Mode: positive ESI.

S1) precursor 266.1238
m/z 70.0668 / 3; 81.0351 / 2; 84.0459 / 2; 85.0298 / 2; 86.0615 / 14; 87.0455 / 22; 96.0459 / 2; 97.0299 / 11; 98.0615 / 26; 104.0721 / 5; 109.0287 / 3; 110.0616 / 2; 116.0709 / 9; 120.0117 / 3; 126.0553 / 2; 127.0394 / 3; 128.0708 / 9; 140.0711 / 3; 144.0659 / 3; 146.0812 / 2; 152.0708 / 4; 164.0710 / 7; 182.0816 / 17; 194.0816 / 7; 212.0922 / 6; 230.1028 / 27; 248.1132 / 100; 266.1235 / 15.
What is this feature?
Main product ions: 248.1132 C10H18NO6+, 230.1028 C10H16NO5+, 194.0816 C10H12NO3+, 182.0816 C9H12NO3+, 128.0708 C6H10NO2+, 116.0709 C5H10NO2+. Ion formula C10H20NO7+; adduct and structure open. Likely class: Carboxylic acids and derivatives. Estimated probability 1.00. Retention time: 87 s.

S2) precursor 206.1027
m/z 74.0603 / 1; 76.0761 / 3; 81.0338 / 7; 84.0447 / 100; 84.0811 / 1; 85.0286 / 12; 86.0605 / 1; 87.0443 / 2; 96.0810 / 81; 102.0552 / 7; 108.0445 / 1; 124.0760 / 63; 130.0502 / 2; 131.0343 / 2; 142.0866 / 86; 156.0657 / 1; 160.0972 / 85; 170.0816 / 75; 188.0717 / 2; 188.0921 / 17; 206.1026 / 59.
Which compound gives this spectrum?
Main product ions: 160.0972 C7H14NO3+, 142.0866 C7H12NO2+, 84.0447 C4H6NO+. Likely formula C8H15NO5 ([M+H]+, ion C8H16NO5+). Likely class: Carboxylic acids and derivatives. Estimated probability 0.99. Retention time: 88 s.

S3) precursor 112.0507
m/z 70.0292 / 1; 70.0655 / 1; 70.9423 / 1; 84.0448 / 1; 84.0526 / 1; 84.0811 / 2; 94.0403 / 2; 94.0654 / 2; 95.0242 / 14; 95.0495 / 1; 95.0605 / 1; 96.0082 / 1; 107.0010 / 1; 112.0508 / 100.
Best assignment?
Assigned ions: 95.0242 C4H3N2O+, 94.0403 C4H4N3+, 70.0292 C3H4NO+. Likely formula C4H5N3O ([M+H]+, ion C4H6N3O+). Likely class: Diazines. Estimated probability 0.99. Retention time: 89 s.
Candidates for C4H5N3O [M+H]+, with the chance of each: Cytosine, N=c1ccnc(O)[nH]1: 0.17 | Isocytosine, Nc1nc(=O)cc[nH]1: 0.17 | none of these: 0.66

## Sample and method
Source: Solanum lycopersicum
MS platform: Q Exactive
Method: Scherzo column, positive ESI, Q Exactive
Extract: methanol-water (1:1)
Material: Skin
Data set: Tomato Endophyte Positive Mode
